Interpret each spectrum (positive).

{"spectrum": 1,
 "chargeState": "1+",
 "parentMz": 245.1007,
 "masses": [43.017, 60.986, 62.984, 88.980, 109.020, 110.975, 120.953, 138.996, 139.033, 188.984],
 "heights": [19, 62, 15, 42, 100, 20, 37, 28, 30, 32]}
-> No confident match or formula. Elutes at 98 s.

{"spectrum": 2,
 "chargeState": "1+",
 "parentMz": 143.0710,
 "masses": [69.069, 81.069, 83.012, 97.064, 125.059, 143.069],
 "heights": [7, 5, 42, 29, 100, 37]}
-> Composition C7H11O3+; not identified further. Elutes at 100 s.
Peak formulas, by exact mass: 143.069 = precursor; 125.059 = C7H9O2+; 97.064 = C6H9O+; 83.012 = C4H3O2+; 81.069 = C6H9+; 69.069 = C5H9+

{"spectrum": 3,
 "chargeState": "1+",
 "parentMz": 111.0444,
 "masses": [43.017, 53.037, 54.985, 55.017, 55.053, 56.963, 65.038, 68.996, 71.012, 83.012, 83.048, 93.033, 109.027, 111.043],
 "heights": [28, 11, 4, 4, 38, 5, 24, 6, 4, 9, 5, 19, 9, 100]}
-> Composition C6H7O2+; not identified further. Elutes at 102 s.
Peak formulas, by exact mass: 111.043 = precursor; 93.033 = C6H5O+; 83.048 = C5H7O+; 83.012 = C4H3O2+; 71.012 = C3H3O2+; 68.996 = C3HO2+; 65.038 = C5H5+; 55.053 = C4H7+; 55.017 = C3H3O+; 53.037 = C4H5+; 43.017 = C2H3O+

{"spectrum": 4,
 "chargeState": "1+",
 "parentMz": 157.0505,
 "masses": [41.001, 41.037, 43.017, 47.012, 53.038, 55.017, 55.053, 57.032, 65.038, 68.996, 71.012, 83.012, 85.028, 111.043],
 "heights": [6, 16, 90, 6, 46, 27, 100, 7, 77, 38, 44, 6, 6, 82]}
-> Likely formula C7H8O4 ([M+H]+, ion C7H9O4+). Elutes at 104 s.
Ranked candidates for C7H8O4 [M+H]+: 2,5-bis(hydroxymethyl)pyran-4-one, O=c1cc(CO)occ1CO 0.24; 3-hydroxy-2-(hydroxymethyl)-6-methylpyran-4-one, Cc1cc(=O)c(O)c(CO)o1 0.07; Epoxydon, O=C1C(CO)=CC(O)C2OC12 0.04; O=c1ccoc(CO)c1CO (in silico) 0.04; 3-hydroxy-6-(hydroxymethyl)-2-methylpyran-4-one, Cc1oc(CO)cc(=O)c1O 0.03; not listed 0.58
Peak formulas, by exact mass: 111.043 = C6H7O2+; 85.028 = C4H5O2+; 83.012 = C4H3O2+; 71.012 = C3H3O2+; 68.996 = C3HO2+; 65.038 = C5H5+; 55.053 = C4H7+; 55.017 = C3H3O+; 53.038 = C4H5+; 47.012 = CH3O2+; 43.017 = C2H3O+; 41.037 = C3H5+; 41.001 = C2HO+

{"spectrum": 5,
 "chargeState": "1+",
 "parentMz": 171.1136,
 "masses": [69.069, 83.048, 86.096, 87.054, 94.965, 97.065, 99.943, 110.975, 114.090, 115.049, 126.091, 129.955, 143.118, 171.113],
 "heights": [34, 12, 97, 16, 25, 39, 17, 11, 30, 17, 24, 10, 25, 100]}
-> Composition C8H15N2O2+; not identified further. Class: Carboxylic acids and derivatives. Elutes at 121 s.
Peak formulas, by exact mass: 171.113 = precursor; 143.118 = C7H15N2O+; 126.091 = C7H12NO+; 115.049 = C4H7N2O2+; 114.090 = C6H12NO+; 97.065 = C6H9O+; 87.054 = C3H7N2O+; 86.096 = C5H12N+; 83.048 = C5H7O+; 69.069 = C5H9+

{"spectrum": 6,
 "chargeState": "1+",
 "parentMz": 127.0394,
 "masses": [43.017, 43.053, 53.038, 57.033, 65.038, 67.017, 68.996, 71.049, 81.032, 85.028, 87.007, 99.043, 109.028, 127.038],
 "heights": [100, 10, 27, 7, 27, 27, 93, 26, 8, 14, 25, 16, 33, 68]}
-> Composition C6H7O3+; not identified further. Elutes at 123 s.
Peak formulas, by exact mass: 127.038 = precursor; 109.028 = C6H5O2+; 99.043 = C5H7O2+; 87.007 = C3H3O3+; 85.028 = C4H5O2+; 81.032 = C5H5O+; 71.049 = C4H7O+; 68.996 = C3HO2+; 67.017 = C4H3O+; 65.038 = C5H5+; 57.033 = C3H5O+; 53.038 = C4H5+; 43.053 = C3H7+; 43.017 = C2H3O+

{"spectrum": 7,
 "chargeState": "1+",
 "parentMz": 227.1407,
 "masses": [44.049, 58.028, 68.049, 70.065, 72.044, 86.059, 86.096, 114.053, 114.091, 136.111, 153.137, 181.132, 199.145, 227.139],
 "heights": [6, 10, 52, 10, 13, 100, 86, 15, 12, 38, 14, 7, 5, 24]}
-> C11H18N2O3, seen as [M+H]+. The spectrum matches cyclo(L-Leu-L-4-Hyp), O=C1C(CC(C)C)NC(=O)C2CC(O)CN12 (MSI level 2). No standard was run, so an isomer is possible. Elutes at 143 s.
Peak formulas, by exact mass: 227.139 = precursor; 181.132 = C10H17N2O+; 153.137 = C9H17N2+; 136.111 = C9H14N+; 114.091 = C6H12NO+; 114.053 = C5H8NO2+; 86.096 = C5H12N+; 86.059 = C4H8NO+; 72.044 = C3H6NO+; 70.065 = C4H8N+; 68.049 = C4H6N+; 44.049 = C2H6N+

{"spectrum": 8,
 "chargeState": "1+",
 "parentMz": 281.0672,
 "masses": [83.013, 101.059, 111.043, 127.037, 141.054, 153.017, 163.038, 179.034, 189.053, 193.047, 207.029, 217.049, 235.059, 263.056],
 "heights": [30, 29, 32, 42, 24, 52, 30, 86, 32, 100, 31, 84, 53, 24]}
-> Likely formula C13H12O7 ([M+H]+, ion C13H13O7+). Elutes at 152 s.
Peak formulas, by exact mass: 235.059 = C12H11O5+; 217.049 = C12H9O4+; 193.047 = C10H9O4+; 189.053 = C11H9O3+; 163.038 = C9H7O3+; 153.017 = C7H5O4+; 141.054 = C7H9O3+; 127.037 = C6H7O3+; 111.043 = C6H7O2+; 101.059 = C5H9O2+; 83.013 = C4H3O2+

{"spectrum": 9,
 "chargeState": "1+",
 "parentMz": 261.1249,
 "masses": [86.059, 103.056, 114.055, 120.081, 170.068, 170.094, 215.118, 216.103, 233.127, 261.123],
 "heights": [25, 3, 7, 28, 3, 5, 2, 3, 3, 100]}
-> C14H16N2O3, [M+H]+: cyclo(-L-Phe-D-6-Hyp) or an isomer (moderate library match). O=C1C(Cc2ccccc2)NC(=O)C2(O)CCCN12. (Carboxylic acids and derivatives). Elutes at 165 s.
Peak formulas, by exact mass: 261.123 = precursor; 170.094 = C12H12N+; 120.081 = C8H10N+; 114.055 = C5H8NO2+; 86.059 = C4H8NO+

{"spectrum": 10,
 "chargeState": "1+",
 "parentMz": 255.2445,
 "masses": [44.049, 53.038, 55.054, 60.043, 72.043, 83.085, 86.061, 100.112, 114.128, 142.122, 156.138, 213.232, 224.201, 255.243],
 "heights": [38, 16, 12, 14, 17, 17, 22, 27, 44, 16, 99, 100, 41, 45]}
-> Composition C15H31N2O+; not identified further. Elutes at 175 s.
Peak formulas, by exact mass: 255.243 = precursor; 224.201 = C14H26NO+; 213.232 = C13H29N2+; 156.138 = C9H18NO+; 142.122 = C8H16NO+; 114.128 = C7H16N+; 100.112 = C6H14N+; 83.085 = C6H11+; 55.054 = C4H7+; 53.038 = C4H5+; 44.049 = C2H6N+

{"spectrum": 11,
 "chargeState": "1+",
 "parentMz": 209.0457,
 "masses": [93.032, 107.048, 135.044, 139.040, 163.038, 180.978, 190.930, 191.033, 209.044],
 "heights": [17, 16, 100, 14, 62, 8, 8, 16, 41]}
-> Likely formula C10H8O5 ([M+H]+, ion C10H9O5+). Elutes at 183 s.
Ranked candidates: Chorismic acid, C=C(OC1C=C(C(=O)O)C=CC1O)C(=O)O as [M+H-H2O]+ 0.13; O=c1oc(CO)cc2cc(O)cc(O)c12 as [M+H]+ 0.05; not listed 0.82
Peak formulas, by exact mass: 209.044 = precursor; 191.033 = C10H7O4+; 163.038 = C9H7O3+; 135.044 = C8H7O2+; 107.048 = C7H7O+; 93.032 = C6H5O+

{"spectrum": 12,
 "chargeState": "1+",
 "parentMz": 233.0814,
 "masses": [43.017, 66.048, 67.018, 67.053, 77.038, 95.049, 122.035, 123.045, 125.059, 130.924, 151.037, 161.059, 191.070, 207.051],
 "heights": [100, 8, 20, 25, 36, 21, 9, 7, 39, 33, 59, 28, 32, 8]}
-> Likely formula C13H12O4 ([M+H]+, ion C13H13O4+). Class: Benzopyrans. Elutes at 216 s.
Peak formulas, by exact mass: 191.070 = C11H11O3+; 161.059 = C10H9O2+; 151.037 = C8H7O3+; 125.059 = C7H9O2+; 95.049 = C6H7O+; 77.038 = C6H5+; 67.053 = C5H7+; 67.018 = C4H3O+; 43.017 = C2H3O+

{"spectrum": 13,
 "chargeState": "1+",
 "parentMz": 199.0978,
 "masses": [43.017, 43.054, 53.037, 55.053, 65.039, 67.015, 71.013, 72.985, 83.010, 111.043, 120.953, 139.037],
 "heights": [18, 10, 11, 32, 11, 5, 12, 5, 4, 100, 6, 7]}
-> Composition C10H15O4+; not identified further. Elutes at 231 s.
Peak formulas, by exact mass: 111.043 = C6H7O2+; 71.013 = C3H3O2+; 53.037 = C4H5+; 43.054 = C3H7+; 43.017 = C2H3O+

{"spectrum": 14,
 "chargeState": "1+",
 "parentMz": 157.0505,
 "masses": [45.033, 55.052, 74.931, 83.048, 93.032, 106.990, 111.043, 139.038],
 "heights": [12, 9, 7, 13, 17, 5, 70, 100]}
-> Likely formula C7H8O4 ([M+H]+, ion C7H9O4+). Elutes at 233 s.
Peak formulas, by exact mass: 139.038 = C7H7O3+; 111.043 = C6H7O2+; 93.032 = C6H5O+; 83.048 = C5H7O+; 45.033 = C2H5O+

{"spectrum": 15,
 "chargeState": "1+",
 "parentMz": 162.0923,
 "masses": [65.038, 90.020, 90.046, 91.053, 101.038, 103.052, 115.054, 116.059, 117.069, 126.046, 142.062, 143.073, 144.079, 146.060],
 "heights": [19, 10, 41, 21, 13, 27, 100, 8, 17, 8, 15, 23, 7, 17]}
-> Likely formula C10H11NO ([M+H]+, ion C10H12NO+). Elutes at 234 s.
Ranked candidates for C10H11NO [M+H]+: Indole-3-ethanol, OCCc1c[nH]c2ccccc12 0.23; 5-methyl-3,4-dihydroisoquinolin-1(2H)-one, Cc1cccc2c1CCNC2=O 0.06; (NE)-N-(3,4-dihydro-2H-naphthalen-1-ylidene)hydroxylamine, ON=C1CCCc2ccccc21 0.05; not listed 0.66
Peak formulas, by exact mass: 146.060 = C9H8NO+; 143.073 = C10H9N+•; 117.069 = C9H9+; 115.054 = C9H7+; 101.038 = C8H5+; 91.053 = C7H7+; 90.046 = C7H6+•; 65.038 = C5H5+

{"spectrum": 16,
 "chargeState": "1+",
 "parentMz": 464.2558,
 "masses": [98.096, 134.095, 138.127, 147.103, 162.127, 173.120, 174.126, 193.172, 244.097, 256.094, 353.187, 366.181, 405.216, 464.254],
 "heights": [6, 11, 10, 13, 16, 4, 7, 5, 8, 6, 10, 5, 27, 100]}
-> Likely formula C27H33N3O4 ([M+H]+, ion C27H34N3O4+). Elutes at 253 s.
Ranked candidates for C27H33N3O4 [M+H]+: Paraherquamide b, CN1C(=O)C23CCCN2CC12CC1(C(=O)Nc4c1ccc1c4OC=CC(C)(C)O1)C(C)(C)C2C3 0.29; C=C1COc2ccc3c(c2OC1)NC(=O)C31CC23CN4CCCCC4(CC2C1(C)C)C(=O)N3C 0.04; not listed 0.67
Peak formulas, by exact mass: 464.254 = precursor; 405.216 = C25H29N2O3+; 256.094 = C15H14NO3+; 244.097 = C17H12N2+•; 174.126 = C12H16N+; 173.120 = C12H15N+•; 162.127 = C11H16N+; 147.103 = C10H13N+•; 138.127 = C9H16N+; 134.095 = C9H12N+; 98.096 = C6H12N+

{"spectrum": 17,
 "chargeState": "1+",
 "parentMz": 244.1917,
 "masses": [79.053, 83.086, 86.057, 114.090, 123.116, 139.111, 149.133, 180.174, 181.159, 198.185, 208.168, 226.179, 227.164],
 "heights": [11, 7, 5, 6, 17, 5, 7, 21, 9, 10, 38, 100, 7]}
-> Likely formula C13H25NO3 ([M+H]+, ion C13H26NO3+). Class: Fatty Acyls. Elutes at 282 s.
Ranked candidates for C13H25NO3 [M+H]+: 13-amino-13-oxotridecanoic acid, NC(=O)CCCCCCCCCCCC(=O)O (in silico) 0.21; not listed 0.79
Peak formulas, by exact mass: 227.164 = C13H23O3+; 226.179 = C13H24NO2+; 208.168 = C13H22NO+; 198.185 = C12H24NO+; 181.159 = C12H21O+; 180.174 = C12H22N+; 139.111 = C9H15O+; 123.116 = C9H15+; 114.090 = C6H12NO+; 83.086 = C6H11+; 79.053 = C6H7+

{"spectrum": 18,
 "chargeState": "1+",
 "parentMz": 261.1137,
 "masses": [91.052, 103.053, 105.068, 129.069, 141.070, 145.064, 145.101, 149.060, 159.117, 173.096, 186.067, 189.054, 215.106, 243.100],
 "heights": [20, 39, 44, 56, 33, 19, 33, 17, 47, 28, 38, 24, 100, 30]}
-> Composition C15H17O4+; not identified further. Elutes at 293 s.
Peak formulas, by exact mass: 243.100 = C15H15O3+; 215.106 = C14H15O2+; 189.054 = C11H9O3+; 186.067 = C12H10O2+•; 173.096 = C12H13O+; 145.101 = C11H13+; 145.064 = C10H9O+; 129.069 = C10H9+; 105.068 = C8H9+; 103.053 = C8H7+

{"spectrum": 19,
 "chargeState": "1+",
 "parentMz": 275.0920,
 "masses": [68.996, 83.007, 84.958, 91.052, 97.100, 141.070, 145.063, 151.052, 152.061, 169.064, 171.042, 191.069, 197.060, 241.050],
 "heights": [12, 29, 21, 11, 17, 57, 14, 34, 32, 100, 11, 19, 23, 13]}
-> Composition C15H15O5+; not identified further. Elutes at 327 s.
Peak formulas, by exact mass: 191.069 = C11H11O3+; 171.042 = C11H7O2+; 169.064 = C12H9O+; 152.061 = C12H8+•; 145.063 = C10H9O+; 141.070 = C11H9+; 68.996 = C3HO2+

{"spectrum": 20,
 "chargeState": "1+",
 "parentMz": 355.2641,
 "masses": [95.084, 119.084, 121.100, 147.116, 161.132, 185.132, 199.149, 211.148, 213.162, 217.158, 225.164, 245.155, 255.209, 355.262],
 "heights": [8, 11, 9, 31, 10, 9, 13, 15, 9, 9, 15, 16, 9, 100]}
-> Composition C24H35O2+; not identified further. Elutes at 334 s.
Peak formulas, by exact mass: 355.262 = precursor; 255.209 = C19H27+; 217.158 = C15H21O+; 213.162 = C16H21+; 185.132 = C14H17+; 161.132 = C12H17+; 147.116 = C11H15+; 121.100 = C9H13+; 119.084 = C9H11+; 95.084 = C7H11+

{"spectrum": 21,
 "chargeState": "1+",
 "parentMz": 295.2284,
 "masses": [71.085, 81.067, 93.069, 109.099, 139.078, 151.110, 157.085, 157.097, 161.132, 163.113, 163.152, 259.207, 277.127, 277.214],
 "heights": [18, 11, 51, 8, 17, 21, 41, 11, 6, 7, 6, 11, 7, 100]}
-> Composition C18H31O3+; not identified further. Elutes at 339 s.
Peak formulas, by exact mass: 277.214 = C18H29O2+; 161.132 = C12H17+; 157.085 = C8H13O3+; 151.110 = C10H15O+; 93.069 = C7H9+; 71.085 = C5H11+

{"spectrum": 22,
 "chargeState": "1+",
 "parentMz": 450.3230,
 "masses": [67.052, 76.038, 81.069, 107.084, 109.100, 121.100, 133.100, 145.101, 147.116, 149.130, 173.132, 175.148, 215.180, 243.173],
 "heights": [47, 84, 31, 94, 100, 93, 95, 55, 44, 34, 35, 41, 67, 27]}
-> Formula C26H43NO5, ion [M+H]+. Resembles Glycoursodeoxycholic acid (CC(CCC(=O)NCC(=O)O)C1CCC2C3C(O)CC4CC(O)CCC4(C)C3CCC12C) but not peak for peak; possibly an isomer. Alternative with the same formula: glycodeoxycholic acid (CC(CCC(=O)NCC(=O)O)C1CCC2C3CCC4CC(O)CCC4(C)C3CC(O)C12C). (Steroids and steroid derivatives). Elutes at 347 s.
Peak formulas, by exact mass: 175.148 = C13H19+; 173.132 = C13H17+; 147.116 = C11H15+; 145.101 = C11H13+; 133.100 = C10H13+; 121.100 = C9H13+; 109.100 = C8H13+; 107.084 = C8H11+; 81.069 = C6H9+; 76.038 = C2H6NO2+

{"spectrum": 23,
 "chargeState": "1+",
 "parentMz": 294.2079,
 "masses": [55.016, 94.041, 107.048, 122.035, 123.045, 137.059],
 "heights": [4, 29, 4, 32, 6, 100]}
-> Composition C17H28NO3+; not identified further. Class: Phenols. Elutes at 372 s.
Peak formulas, by exact mass: 137.059 = C8H9O2+; 122.035 = C7H6O2+•; 107.048 = C7H7O+; 94.041 = C6H6O+•

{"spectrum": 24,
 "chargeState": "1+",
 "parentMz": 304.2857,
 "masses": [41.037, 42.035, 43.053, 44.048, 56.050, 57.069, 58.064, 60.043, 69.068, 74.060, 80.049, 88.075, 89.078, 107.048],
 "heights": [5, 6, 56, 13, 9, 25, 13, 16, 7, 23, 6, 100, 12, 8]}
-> Composition C17H38NO3+; not identified further. Class: Organonitrogen compounds. Elutes at 376 s.
Ranked candidates: dodecyl-bis(2-hydroxyethyl)-(hydroxymethyl)azanium, CCCCCCCCCCCC[N+](CO)(CCO)CCO as [M]+ 0.18; N,N-bis(2-hydroxyethyl)tridecan-1-amine oxide, CCCCCCCCCCCCC[N+]([O-])(CCO)CCO as [M+H]+ 0.05; CCCCCCCCCCCCO[N+](C)(CCO)CCO as [M]+ (in silico) 0.04; not listed 0.73
Peak formulas, by exact mass: 88.075 = C4H10NO+; 80.049 = C5H6N+; 74.060 = C3H8NO+; 60.043 = C2H6NO+; 58.064 = C3H8N+; 57.069 = C4H9+; 56.050 = C3H6N+; 44.048 = C2H6N+; 43.053 = C3H7+; 42.035 = C2H4N+; 41.037 = C3H5+

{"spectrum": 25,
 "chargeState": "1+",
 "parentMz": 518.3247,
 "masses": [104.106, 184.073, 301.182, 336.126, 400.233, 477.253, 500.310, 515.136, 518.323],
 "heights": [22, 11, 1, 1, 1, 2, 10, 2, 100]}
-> Fragments are those of a lysophosphatidylcholine. Mass fits LPC 18:3, C26H48NO7P, as [M+H]+. The chain is known only by its carbons and double bonds. Elutes at 393 s.
Peak formulas, by exact mass: 518.323 = precursor; 500.310 = C26H47NO6P+; 184.073 = C5H15NO4P+; 104.106 = C5H14NO+

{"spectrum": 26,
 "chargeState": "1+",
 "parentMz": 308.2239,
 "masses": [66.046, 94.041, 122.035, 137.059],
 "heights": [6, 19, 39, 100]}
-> [M+H]+ of Dihydrocapsaicin (C18H29NO3); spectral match. COc1cc(CNC(=O)CCCCCCC(C)C)ccc1O Alternative with the same formula: n-vanillyldecanamide (CCCCCCCCCC(=O)NCc1ccc(O)c(OC)c1). Belongs to Phenols. Elutes at 400 s.
Peak formulas, by exact mass: 137.059 = C8H9O2+; 122.035 = C7H6O2+•; 94.041 = C6H6O+•

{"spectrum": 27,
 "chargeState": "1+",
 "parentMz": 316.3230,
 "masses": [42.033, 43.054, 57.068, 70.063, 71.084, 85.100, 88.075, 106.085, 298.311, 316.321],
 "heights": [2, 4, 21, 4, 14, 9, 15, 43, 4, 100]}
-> Composition C19H42NO2+; not identified further. Elutes at 405 s.
Peak formulas, by exact mass: 316.321 = precursor; 85.100 = C6H13+; 71.084 = C5H11+; 43.054 = C3H7+

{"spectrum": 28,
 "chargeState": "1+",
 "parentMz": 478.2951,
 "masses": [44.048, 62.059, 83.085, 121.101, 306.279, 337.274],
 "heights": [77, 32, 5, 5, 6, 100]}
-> lysophosphatidylethanolamine; LPE 18:2; C23H44NO7P; [M+H]+. Elutes at 410 s.
Peak formulas, by exact mass: 306.279 = C20H36NO+; 121.101 = C9H13+; 83.085 = C6H11+; 62.059 = C2H8NO+; 44.048 = C2H6N+

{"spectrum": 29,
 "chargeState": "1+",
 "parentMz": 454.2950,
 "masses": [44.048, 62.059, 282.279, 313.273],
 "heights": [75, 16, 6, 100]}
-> Level 3: LPE 16:0 | C21H44NO7P | [M+H]+. Elutes at 422 s.
Peak formulas, by exact mass: 313.273 = C19H37O3+; 282.279 = C18H36NO+; 62.059 = C2H8NO+; 44.048 = C2H6N+

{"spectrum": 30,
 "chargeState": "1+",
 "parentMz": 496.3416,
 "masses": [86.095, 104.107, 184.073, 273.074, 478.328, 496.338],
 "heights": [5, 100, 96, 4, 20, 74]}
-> Level 3: LPC 16:0 | C24H50NO7P | [M+H]+. The spectrum gives chain length, not branching or attachment site. Elutes at 424 s.
Peak formulas, by exact mass: 496.338 = precursor; 478.328 = C24H49NO6P+; 104.107 = C5H14NO+; 86.095 = C5H12N+

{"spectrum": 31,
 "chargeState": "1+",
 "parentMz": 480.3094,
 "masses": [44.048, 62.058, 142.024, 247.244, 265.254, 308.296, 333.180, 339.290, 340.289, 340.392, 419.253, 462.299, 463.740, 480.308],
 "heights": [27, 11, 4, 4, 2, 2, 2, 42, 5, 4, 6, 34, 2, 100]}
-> Lipid: LPE 18:1 (C23H46NO7P, [M+H]+). Elutes at 434 s.
Peak formulas, by exact mass: 480.308 = precursor; 419.253 = C21H40O6P+; 333.180 = C16H30O5P+; 44.048 = C2H6N+

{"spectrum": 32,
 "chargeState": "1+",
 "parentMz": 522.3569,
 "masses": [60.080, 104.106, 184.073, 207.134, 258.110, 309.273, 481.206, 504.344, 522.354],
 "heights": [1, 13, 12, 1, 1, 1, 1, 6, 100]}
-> lysophosphatidylcholine; LPC 18:1; C26H52NO7P; [M+H]+. The chain is known only by its carbons and double bonds. Elutes at 435 s.
Peak formulas, by exact mass: 522.354 = precursor; 504.344 = C26H51NO6P+; 184.073 = C5H15NO4P+; 104.106 = C5H14NO+; 60.080 = C3H10N+

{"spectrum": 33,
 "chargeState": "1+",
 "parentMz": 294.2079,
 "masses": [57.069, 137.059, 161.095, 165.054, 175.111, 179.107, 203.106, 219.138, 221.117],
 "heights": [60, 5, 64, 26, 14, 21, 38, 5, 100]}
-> Composition C17H28NO3+; not identified further. Class: Benzene and substituted derivatives. Elutes at 453 s.
Peak formulas, by exact mass: 221.117 = C13H17O3+; 219.138 = C14H19O2+; 175.111 = C12H15O+; 165.054 = C9H9O3+; 161.095 = C11H13O+; 137.059 = C8H9O2+

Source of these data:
Species: Aspergillus christenseniae
MS platform: 6545 Q-TOF LC/MS
Sample metadata: medium: malt extract autolysate agar; setting: agar plate screening; strain: IBT 22043
Study: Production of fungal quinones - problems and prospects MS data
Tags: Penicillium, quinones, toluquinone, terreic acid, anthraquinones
